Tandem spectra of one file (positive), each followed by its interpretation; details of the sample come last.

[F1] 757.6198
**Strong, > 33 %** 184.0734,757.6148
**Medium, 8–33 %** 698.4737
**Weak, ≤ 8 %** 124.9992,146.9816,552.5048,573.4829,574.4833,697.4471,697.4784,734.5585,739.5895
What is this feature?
[M+H]+ of SM 38:2;O2, C43H85N2O6P. Estimated probability 0.98. Retention 6.6 min.
Peak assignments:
184.0734 C5H15NO4P+
757.6148 C43H86N2O6P+ precursor

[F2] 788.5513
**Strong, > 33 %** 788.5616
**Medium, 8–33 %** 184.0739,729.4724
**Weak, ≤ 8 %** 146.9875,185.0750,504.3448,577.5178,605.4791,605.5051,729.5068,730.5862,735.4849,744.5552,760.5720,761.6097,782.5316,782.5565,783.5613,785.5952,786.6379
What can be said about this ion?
[M+H]+ of PC O-38:8, C46H78NO7P (rule-based lipid annotation). Retention 6.7 min.
Peak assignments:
184.0739 C5H15NO4P+
504.3448 C26H51NO6P+
577.5178 C37H69O4+
729.5068 C43H72NO6P+•
788.5616 C46H79NO7P+ precursor

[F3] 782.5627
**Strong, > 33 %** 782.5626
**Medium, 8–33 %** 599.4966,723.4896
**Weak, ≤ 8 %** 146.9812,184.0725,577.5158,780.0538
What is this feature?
[M+Na]+ of PC 34:1, C42H82NO8P. Estimated probability 0.94. Retention 6.7 min.
Peak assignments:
146.9812 C2H5NaO4P+
723.4896 C39H73NaO8P+ (C3H9N lost)
782.5626 C42H82NNaO8P+ precursor

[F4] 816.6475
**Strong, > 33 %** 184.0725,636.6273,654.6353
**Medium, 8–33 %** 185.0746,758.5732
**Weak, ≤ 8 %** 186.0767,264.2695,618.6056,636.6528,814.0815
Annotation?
Fragments are those of a phosphatidylcholine. Mass fits PC 38:1, C46H90NO8P, as [M+H]+. Retention 7.9 min.
Peak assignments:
184.0725 C5H15NO4P+
264.2695 C18H34N+
636.6273 C41H82NO3+
654.6353 C41H84NO4+

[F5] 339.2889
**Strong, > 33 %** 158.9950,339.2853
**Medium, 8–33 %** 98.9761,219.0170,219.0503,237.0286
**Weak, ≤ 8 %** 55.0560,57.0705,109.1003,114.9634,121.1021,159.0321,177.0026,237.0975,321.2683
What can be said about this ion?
No annotation. Retention 8.0 min.

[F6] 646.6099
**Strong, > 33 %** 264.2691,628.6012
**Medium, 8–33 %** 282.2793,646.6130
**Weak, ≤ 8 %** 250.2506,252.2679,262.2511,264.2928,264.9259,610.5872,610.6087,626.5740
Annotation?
Cer 18:1;O2/24:2, C42H79NO3, [M+H]+; ceramide by its class-specific fragments. Retention 8.2 min.
Peak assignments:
264.2691 C18H34N+
282.2793 C18H36NO+
610.5872 C42H76NO+ (2 H2O lost)
628.6012 C42H78NO2+ (H2O lost)
646.6130 C42H80NO3+ precursor

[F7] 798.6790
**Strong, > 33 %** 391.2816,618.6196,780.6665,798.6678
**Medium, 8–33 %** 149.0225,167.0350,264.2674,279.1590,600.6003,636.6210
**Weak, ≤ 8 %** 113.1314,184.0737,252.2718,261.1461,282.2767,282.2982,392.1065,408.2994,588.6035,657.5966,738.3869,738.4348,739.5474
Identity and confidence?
Likely formula C47H91NO8 ([M+H]+, ion C47H92NO8+). Estimated probability 0.98. Retention 8.2 min.
Peak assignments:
149.0225 C8H5O3+
264.2674 C18H34N+
279.1590 C16H23O4+
391.2816 C24H39O4+
618.6196 C41H80NO2+
780.6665 C47H90NO7+ (H2O lost)

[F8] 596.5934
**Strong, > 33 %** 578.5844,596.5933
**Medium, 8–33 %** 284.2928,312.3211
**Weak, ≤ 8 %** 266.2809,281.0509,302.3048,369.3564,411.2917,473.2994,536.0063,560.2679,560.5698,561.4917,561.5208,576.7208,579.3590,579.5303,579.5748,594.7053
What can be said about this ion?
Tentative composition C38H78NO3+. This ion alone may not settle the call. Estimated probability 0.82. Retention 8.2 min.
Peak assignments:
284.2928 C18H38NO+
302.3048 C18H40NO2+
578.5844 C38H76NO2+ (H2O lost)
596.5933 C38H78NO3+ precursor

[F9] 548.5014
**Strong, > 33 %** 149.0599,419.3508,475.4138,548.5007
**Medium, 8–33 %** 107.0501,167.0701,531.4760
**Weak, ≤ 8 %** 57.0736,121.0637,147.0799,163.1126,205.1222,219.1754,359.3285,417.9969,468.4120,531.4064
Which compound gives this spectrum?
Ion formula C35H66NO3+; adduct and structure open. Likely class: Fatty Acyls. Estimated probability 1.00. Retention 8.3 min.
Peak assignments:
149.0599 C9H9O2+
167.0701 C9H11O3+
205.1222 C13H17O2+
419.3508 C27H47O3+
475.4138 C31H55O3+ (C4H11N lost)
531.4760 C35H63O3+ (NH3 lost)
548.5007 C35H66NO3+ precursor

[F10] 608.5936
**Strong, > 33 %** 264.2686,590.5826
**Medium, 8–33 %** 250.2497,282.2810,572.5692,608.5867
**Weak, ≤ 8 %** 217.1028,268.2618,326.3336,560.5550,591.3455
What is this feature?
ceramide; Cer 18:1;O2/21:0; C39H77NO3; [M+H]+. Retention 8.3 min.
Peak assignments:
264.2686 C18H34N+
590.5826 C39H76NO2+ (H2O lost)

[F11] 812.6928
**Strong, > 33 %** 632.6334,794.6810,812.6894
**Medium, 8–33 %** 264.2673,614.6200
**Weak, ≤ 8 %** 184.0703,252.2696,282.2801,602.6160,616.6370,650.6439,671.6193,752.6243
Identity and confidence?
Level 3: C48H93NO8 | [M+H]+ | HexCer 18:1;O2/24:0 or isomer. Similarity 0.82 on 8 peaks. Retention 8.4 min.
Peak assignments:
252.2696 C17H34N+
264.2673 C18H34N+
282.2801 C18H36NO+
616.6370 C42H82NO+
632.6334 C42H82NO2+
794.6810 C48H92NO7+ (H2O lost)
812.6894 C48H94NO8+ precursor

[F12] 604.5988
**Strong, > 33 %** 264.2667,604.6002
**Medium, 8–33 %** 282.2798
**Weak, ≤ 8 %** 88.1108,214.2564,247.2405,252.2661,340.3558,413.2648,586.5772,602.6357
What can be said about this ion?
Ion formula C40H78NO2+; adduct and structure open. Likely class: Sphingolipids. Estimated probability 1.00. Retention 8.5 min.
Peak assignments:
264.2667 C18H34N+
282.2798 C18H36NO+
604.6002 C40H78NO2+ precursor

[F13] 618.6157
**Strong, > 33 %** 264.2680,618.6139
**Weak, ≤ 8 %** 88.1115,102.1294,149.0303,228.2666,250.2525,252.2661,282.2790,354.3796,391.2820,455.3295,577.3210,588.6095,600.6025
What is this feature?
Ion formula C41H80NO2+; adduct and structure open. Estimated probability 1.00. Retention 8.8 min.
Peak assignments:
88.1115 C5H14N+
228.2666 C15H34N+
250.2525 C17H32N+
264.2680 C18H34N+
282.2790 C18H36NO+
600.6025 C41H78NO+ (H2O lost)
618.6139 C41H80NO2+ precursor

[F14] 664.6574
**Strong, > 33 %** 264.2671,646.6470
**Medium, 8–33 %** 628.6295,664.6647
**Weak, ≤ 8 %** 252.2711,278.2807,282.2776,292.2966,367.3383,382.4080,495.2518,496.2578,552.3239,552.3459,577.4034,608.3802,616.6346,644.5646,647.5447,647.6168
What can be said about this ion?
Lipid: Cer 18:1;O2/25:0 (C43H85NO3, [M+H]+). Retention 9.2 min.
Peak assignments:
264.2671 C18H34N+
282.2776 C18H36NO+
646.6470 C43H84NO2+ (H2O lost)
664.6647 C43H86NO3+ precursor

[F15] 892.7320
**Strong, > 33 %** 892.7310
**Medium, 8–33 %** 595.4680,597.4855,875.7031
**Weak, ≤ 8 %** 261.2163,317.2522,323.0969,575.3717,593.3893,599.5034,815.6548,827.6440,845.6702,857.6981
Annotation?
Ion formula C57H98NO6+; adduct and structure open. Likely class: Glycerolipids. Estimated probability 0.98. Retention 9.7 min.
Peak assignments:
595.4680 C39H63O4+
597.4855 C39H65O4+
599.5034 C39H67O4+
857.6981 C57H93O5+ (H2O + NH3 lost)
892.7310 C57H98NO6+ precursor

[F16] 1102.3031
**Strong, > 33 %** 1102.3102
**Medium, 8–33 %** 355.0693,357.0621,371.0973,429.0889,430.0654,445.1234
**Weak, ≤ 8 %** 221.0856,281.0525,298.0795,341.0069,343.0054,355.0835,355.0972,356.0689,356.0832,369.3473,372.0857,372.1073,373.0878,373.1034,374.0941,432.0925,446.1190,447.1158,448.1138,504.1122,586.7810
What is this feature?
Unassigned. Retention 10.6 min.

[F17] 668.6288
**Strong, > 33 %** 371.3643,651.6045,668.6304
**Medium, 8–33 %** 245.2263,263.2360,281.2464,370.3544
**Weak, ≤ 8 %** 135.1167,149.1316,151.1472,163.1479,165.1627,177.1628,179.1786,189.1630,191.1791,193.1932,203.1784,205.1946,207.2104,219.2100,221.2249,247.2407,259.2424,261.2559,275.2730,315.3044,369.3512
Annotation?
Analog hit: CE 18:2 | [M+NH4]+ | delta +2.0157 | +H2. (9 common, 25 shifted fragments) Formula C45H78O2, [M+NH4]+. The scaffold is a hypothesis. Retention 10.9 min.
Peak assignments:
135.1167 C10H15+
149.1316 C11H17+
151.1472 C11H19+
163.1479 C12H19+
165.1627 C12H21+
177.1628 C13H21+
179.1786 C13H23+
189.1630 C14H21+
191.1791 C14H23+
203.1784 C15H23+
205.1946 C15H25+
219.2100 C16H27+
221.2249 C16H29+
245.2263 C18H29+
247.2407 C18H31+
259.2424 C19H31+
261.2559 C19H33+
315.3044 C23H39+
369.3512 C27H45+
371.3643 C27H47+
668.6304 C45H82NO2+ precursor

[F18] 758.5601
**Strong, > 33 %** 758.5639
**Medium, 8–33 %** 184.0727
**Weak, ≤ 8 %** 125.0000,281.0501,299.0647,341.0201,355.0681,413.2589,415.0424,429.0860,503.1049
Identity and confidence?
[M+H]+ of PC 34:2, C42H80NO8P. Estimated probability 0.92. Retention 15.2 min.
Peak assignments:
184.0727 C5H15NO4P+
758.5639 C42H81NO8P+ precursor

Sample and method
Sample metadata: run type: pooled QC
Title: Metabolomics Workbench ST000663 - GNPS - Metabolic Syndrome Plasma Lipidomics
